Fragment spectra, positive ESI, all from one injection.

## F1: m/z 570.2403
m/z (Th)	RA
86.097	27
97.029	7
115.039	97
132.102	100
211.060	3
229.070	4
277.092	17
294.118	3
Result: Best ion formula, uncertain: C23H40NO15+. Confidence 0.65. Elutes at 1.9 min.
Peak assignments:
- 86.097 C5H12N+
- 97.029 C5H5O2+
- 115.039 C5H7O3+
- 132.102 C6H14NO2+
- 277.092 C11H17O8+

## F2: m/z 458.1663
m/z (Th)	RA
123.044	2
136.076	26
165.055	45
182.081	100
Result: The ion is C20H28NO11+. Class: Carboxylic acids and derivatives. Confidence 0.99. Elutes at 2.3 min.
Peak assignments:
- 136.076 C8H10NO+
- 165.055 C9H9O3+
- 182.081 C9H12NO3+

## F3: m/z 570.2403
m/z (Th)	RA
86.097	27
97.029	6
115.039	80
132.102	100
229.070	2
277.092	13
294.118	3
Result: Best ion formula, uncertain: C23H40NO15+. Confidence 0.65. Elutes at 2.3 min.
Peak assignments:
- 86.097 C5H12N+
- 97.029 C5H5O2+
- 115.039 C5H7O3+
- 132.102 C6H14NO2+
- 277.092 C11H17O8+

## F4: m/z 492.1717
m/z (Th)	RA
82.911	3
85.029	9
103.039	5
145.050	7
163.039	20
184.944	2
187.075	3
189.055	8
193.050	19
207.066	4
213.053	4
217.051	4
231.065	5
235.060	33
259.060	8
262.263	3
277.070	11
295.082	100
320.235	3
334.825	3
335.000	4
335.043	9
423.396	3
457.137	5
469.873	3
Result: Likely formula C20H26O13 ([M+NH4]+, ion C20H30NO13+). Confidence 0.97. Elutes at 2.5 min.
Peak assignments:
- 85.029 C4H5O2+
- 103.039 C4H7O3+
- 145.050 C6H9O4+
- 163.039 C9H7O3+
- 189.055 C11H9O3+
- 193.050 C10H9O4+
- 207.066 C11H11O4+
- 217.051 C12H9O4+
- 231.065 C13H11O4+
- 235.060 C12H11O5+
- 259.060 C14H11O5+
- 295.082 C14H15O7+

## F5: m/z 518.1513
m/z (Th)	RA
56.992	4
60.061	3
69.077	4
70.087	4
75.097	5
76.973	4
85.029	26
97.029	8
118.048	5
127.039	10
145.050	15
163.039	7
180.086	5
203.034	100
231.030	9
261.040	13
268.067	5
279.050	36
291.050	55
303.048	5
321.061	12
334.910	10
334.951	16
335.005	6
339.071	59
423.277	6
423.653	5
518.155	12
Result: Likely formula C21H24O14 ([M+NH4]+, ion C21H28NO14+). Confidence 0.97. Elutes at 3.4 min.
Peak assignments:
- 85.029 C4H5O2+
- 97.029 C5H5O2+
- 127.039 C6H7O3+
- 145.050 C6H9O4+
- 163.039 C9H7O3+
- 180.086 C6H14NO5+
- 203.034 C11H7O4+
- 231.030 C12H7O5+
- 261.040 C13H9O6+
- 268.067 C8H14NO9+
- 279.050 C13H11O7+
- 291.050 C14H11O7+
- 321.061 C15H13O8+
- 339.071 C15H15O9+
- 518.155 C21H28NO14+ (precursor)

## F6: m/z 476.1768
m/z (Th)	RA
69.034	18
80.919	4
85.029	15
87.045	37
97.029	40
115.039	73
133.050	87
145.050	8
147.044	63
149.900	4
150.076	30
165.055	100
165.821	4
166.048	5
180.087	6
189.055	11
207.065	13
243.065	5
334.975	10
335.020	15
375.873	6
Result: The ion is C20H30NO12+. Confidence 1.00. Elutes at 3.7 min.
Peak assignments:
- 69.034 C4H5O+
- 85.029 C4H5O2+
- 87.045 C4H7O2+
- 97.029 C5H5O2+
- 115.039 C5H7O3+
- 133.050 C5H9O4+
- 145.050 C6H9O4+
- 147.044 C9H7O2+
- 150.076 C5H12NO4+
- 165.055 C9H9O3+
- 180.087 C6H14NO5+
- 189.055 C11H9O3+
- 207.065 C11H11O4+
- 243.065 C14H11O4+

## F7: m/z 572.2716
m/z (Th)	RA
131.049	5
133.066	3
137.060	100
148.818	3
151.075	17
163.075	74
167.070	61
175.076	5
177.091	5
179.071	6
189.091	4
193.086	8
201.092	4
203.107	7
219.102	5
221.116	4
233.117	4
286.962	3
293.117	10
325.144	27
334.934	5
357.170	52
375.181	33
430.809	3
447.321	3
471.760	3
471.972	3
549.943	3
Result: Likely formula C27H38O12 ([M+NH4]+, ion C27H42NO12+). Class: Lignan glycosides. Confidence 0.99. Elutes at 4.2 min.
Chance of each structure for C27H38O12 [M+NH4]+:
- COc1cc(CC(COC2OC(CO)C(O)C(O)C2O)C(CO)Cc2cc(OC)c(O)c(OC)c2)ccc1O (in silico): 11%
- COc1cc(CC(CO)C(COC2OC(CO)C(O)C(O)C2O)Cc2cc(OC)c(O)c(OC)c2)ccc1O (in silico): 6%
- none of these: 83%
Peak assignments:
- 131.049 C9H7O+
- 137.060 C8H9O2+
- 151.075 C9H11O2+
- 163.075 C10H11O2+
- 167.070 C9H11O3+
- 175.076 C11H11O2+
- 177.091 C11H13O2+
- 179.071 C10H11O3+
- 193.086 C11H13O3+
- 203.107 C13H15O2+
- 219.102 C13H15O3+
- 375.181 C21H27O6+

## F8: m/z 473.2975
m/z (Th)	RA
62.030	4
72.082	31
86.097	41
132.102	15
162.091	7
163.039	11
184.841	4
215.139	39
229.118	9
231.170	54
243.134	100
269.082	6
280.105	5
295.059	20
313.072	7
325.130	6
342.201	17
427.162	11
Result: Likely formula C22H40N4O7 ([M+H]+, ion C22H41N4O7+). Confidence 0.96. Elutes at 4.3 min.
Peak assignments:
- 72.082 C4H10N+
- 86.097 C5H12N+
- 132.102 C6H14NO2+
- 162.091 C10H12NO+
- 163.039 C9H7O3+
- 215.139 C10H19N2O3+
- 229.118 C10H17N2O4+
- 231.170 C11H23N2O3+
- 243.134 C11H19N2O4+

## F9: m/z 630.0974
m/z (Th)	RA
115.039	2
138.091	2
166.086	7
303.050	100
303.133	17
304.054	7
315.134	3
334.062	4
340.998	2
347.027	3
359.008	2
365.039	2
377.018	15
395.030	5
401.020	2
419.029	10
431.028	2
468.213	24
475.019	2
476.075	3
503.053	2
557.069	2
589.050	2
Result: Unknown. Elutes at 4.3 min.

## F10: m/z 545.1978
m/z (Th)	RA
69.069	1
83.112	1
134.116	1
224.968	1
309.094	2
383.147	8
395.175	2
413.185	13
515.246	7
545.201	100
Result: Unassigned. Elutes at 4.4 min.

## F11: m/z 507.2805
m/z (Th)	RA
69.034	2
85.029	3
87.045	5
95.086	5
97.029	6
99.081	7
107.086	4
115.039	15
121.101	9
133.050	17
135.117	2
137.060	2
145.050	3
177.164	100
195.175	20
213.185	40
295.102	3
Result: The ion is C24H43O11+. Class: Prenol lipids. Confidence 1.00. Elutes at 4.4 min.
Peak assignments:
- 87.045 C4H7O2+
- 95.086 C7H11+
- 97.029 C5H5O2+
- 99.081 C6H11O+
- 115.039 C5H7O3+
- 121.101 C9H13+
- 133.050 C5H9O4+
- 177.164 C13H21+
- 195.175 C13H23O+
- 213.185 C13H25O2+

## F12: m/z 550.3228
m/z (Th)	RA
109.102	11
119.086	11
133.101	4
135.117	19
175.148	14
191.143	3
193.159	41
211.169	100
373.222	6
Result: Likely formula C26H44O11 ([M+NH4]+, ion C26H48NO11+). Class: Fatty Acyls. Confidence 0.96. Elutes at 4.6 min.
Peak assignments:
- 109.102 C8H13+
- 119.086 C9H11+
- 133.101 C10H13+
- 135.117 C10H15+
- 175.148 C13H19+
- 193.159 C13H21O+
- 211.169 C13H23O2+
- 373.222 C19H33O7+

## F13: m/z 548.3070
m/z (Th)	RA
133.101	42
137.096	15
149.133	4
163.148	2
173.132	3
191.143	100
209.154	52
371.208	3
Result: The ion is C26H46NO11+. Class: Fatty Acyls. Confidence 0.99. Elutes at 4.6 min.
Peak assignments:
- 133.101 C10H13+
- 137.096 C9H13O+
- 149.133 C11H17+
- 191.143 C13H19O+
- 209.154 C13H21O2+

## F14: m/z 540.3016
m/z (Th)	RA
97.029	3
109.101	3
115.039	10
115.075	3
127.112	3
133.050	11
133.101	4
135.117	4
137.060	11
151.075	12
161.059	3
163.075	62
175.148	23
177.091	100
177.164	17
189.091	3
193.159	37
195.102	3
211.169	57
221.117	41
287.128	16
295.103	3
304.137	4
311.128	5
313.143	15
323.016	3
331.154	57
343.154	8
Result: Likely formula C24H42O12 ([M+NH4]+, ion C24H46NO12+). Confidence 0.99. Elutes at 4.7 min.
Peak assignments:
- 115.039 C5H7O3+
- 133.050 C5H9O4+
- 137.060 C8H9O2+
- 151.075 C9H11O2+
- 163.075 C10H11O2+
- 175.148 C13H19+
- 177.091 C11H13O2+
- 177.164 C13H21+
- 193.159 C13H21O+
- 211.169 C13H23O2+
- 221.117 C13H17O3+
- 287.128 C17H19O4+

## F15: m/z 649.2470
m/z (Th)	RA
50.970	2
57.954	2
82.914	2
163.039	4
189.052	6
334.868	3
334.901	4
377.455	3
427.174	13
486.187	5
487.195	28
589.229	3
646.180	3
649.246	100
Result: Likely formula C30H42O14 ([M+Na]+, ion C30H42NaO14+). Class: Lignan glycosides. Confidence 0.93. Elutes at 4.8 min.
Peak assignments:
- 163.039 C9H7O3+
- 189.052 C9H10NaO3+
- 427.174 C22H28NaO7+
- 486.187 C24H31NaO9+•
- 487.195 C24H32NaO9+
- 589.229 C30H37O12+ (H5NaO2 lost)
- 649.246 C30H42NaO14+ (precursor)

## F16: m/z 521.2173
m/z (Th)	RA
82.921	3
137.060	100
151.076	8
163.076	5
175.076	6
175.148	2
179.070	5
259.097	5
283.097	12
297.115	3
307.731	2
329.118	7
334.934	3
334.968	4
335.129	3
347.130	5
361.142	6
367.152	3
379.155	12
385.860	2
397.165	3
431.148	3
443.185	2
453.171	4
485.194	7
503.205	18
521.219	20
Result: The ion is C30H33O8+. Confidence 0.98. Elutes at 4.8 min.
Peak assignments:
- 137.060 C8H9O2+
- 151.076 C9H11O2+
- 163.076 C10H11O2+
- 175.076 C11H11O2+
- 179.070 C10H11O3+
- 259.097 C15H15O4+
- 283.097 C17H15O4+
- 329.118 C22H17O3+
- 379.155 C23H23O5+
- 521.219 C30H33O8+ (precursor)

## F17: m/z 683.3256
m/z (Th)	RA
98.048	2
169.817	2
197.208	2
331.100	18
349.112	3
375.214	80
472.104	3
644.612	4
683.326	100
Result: Likely formula C32H52O14 ([M+Na]+, ion C32H52NaO14+). Class: Prenol lipids. Confidence 0.98. Elutes at 4.9 min.
Peak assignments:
- 331.100 C12H20NaO9+
- 375.214 C20H32NaO5+
- 683.326 C32H52NaO14+ (precursor)

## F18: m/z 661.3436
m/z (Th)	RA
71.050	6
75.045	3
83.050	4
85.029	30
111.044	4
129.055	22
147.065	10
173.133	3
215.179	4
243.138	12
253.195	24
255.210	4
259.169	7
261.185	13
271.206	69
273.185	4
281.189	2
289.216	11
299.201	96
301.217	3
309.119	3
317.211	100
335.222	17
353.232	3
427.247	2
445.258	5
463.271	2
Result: Likely formula C32H52O14 ([M+H]+, ion C32H53O14+). Class: Prenol lipids. Confidence 0.97. Elutes at 4.9 min.
Peak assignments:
- 71.050 C4H7O+
- 85.029 C4H5O2+
- 111.044 C6H7O2+
- 129.055 C6H9O3+
- 147.065 C6H11O4+
- 215.179 C16H23+
- 243.138 C16H19O2+
- 253.195 C19H25+
- 259.169 C17H23O2+
- 261.185 C17H25O2+
- 271.206 C19H27O+
- 273.185 C18H25O2+
- 289.216 C19H29O2+
- 299.201 C20H27O2+
- 317.211 C20H29O3+
- 335.222 C20H31O4+

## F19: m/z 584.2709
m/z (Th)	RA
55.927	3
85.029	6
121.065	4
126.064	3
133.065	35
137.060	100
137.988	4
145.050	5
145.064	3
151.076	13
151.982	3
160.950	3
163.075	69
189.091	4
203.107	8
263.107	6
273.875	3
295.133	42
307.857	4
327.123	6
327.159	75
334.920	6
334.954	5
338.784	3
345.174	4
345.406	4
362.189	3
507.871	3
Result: Likely formula C28H38O12 ([M+NH4]+, ion C28H42NO12+). Class: Lignan glycosides. Confidence 0.97. Elutes at 4.9 min.
Peak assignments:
- 85.029 C4H5O2+
- 121.065 C8H9O+
- 133.065 C9H9O+
- 137.060 C8H9O2+
- 145.050 C6H9O4+
- 151.076 C9H11O2+
- 163.075 C10H11O2+
- 203.107 C13H15O2+
- 263.107 C18H15O2+
- 295.133 C19H19O3+
- 327.159 C20H23O4+

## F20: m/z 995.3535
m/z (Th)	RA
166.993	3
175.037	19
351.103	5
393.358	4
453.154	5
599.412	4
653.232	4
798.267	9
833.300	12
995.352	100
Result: Likely formula C48H60O21 ([M+Na]+, ion C48H60NaO21+). Class: Lignan glycosides. Confidence 0.93. Elutes at 5.1 min.
Chance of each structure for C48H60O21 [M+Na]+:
- COc1cc(C(O)C(CO)Oc2c(OC)cc(C3OCC4C(c5cc(OC)c(OC(CO)C(O)c6ccc(OC7OC(CO)C(O)C(O)C7O)c(OC)c6)c(OC)c5)OCC34)cc2OC)ccc1O (in silico): 8%
- COc1cc(C(O)C(CO)Oc2c(OC)cc(C3CC4OC(c5cc(OC)c(OC(CO)C(O)c6ccc(OC7OC(CO)C(O)C(O)C7O)c(OC)c6)c(OC)c5)CC4O3)cc2OC)ccc1O (in silico): 6%
- none of these: 86%
Peak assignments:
- 175.037 C8H8NaO3+
- 351.103 C24H15O3+
- 599.412 C40H55O4+
- 653.232 C27H41O18+
- 833.300 C42H50NaO16+
- 995.352 C48H60NaO21+ (precursor)

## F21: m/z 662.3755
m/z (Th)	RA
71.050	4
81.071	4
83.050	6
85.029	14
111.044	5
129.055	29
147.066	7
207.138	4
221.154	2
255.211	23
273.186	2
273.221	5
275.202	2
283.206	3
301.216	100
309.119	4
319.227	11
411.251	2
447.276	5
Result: Likely formula C32H52O13 ([M+NH4]+, ion C32H56NO13+). Class: Prenol lipids. Confidence 0.98. Elutes at 5.1 min.
Peak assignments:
- 71.050 C4H7O+
- 83.050 C5H7O+
- 85.029 C4H5O2+
- 111.044 C6H7O2+
- 129.055 C6H9O3+
- 147.066 C6H11O4+
- 255.211 C19H27+
- 273.221 C19H29O+
- 301.216 C20H29O2+
- 319.227 C20H31O3+

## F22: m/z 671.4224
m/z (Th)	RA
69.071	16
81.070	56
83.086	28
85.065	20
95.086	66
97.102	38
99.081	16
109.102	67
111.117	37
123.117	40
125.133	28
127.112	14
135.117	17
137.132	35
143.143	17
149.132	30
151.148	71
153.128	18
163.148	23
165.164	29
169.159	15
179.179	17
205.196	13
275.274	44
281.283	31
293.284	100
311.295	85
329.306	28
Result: Likely formula C32H62O14 ([M+H]+, ion C32H63O14+). Confidence 0.95. Elutes at 5.2 min.
Peak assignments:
- 69.071 C5H9+
- 81.070 C6H9+
- 83.086 C6H11+
- 85.065 C5H9O+
- 95.086 C7H11+
- 97.102 C7H13+
- 99.081 C6H11O+
- 109.102 C8H13+
- 111.117 C8H15+
- 123.117 C9H15+
- 125.133 C9H17+
- 127.112 C8H15O+
- 135.117 C10H15+
- 137.132 C10H17+
- 143.143 C9H19O+
- 149.132 C11H17+
- 151.148 C11H19+
- 153.128 C10H17O+
- 163.148 C12H19+
- 165.164 C12H21+
- 169.159 C11H21O+
- 179.179 C13H23+
- 205.196 C15H25+
- 275.274 C20H35+
- 293.284 C20H37O+
- 311.295 C20H39O2+
- 329.306 C20H41O3+

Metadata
Organism or sample type: Anemone
Mass spectrometer: Orbitrap Fusion
Setting: botanical garden, adult live plants
Material: leaf
Project: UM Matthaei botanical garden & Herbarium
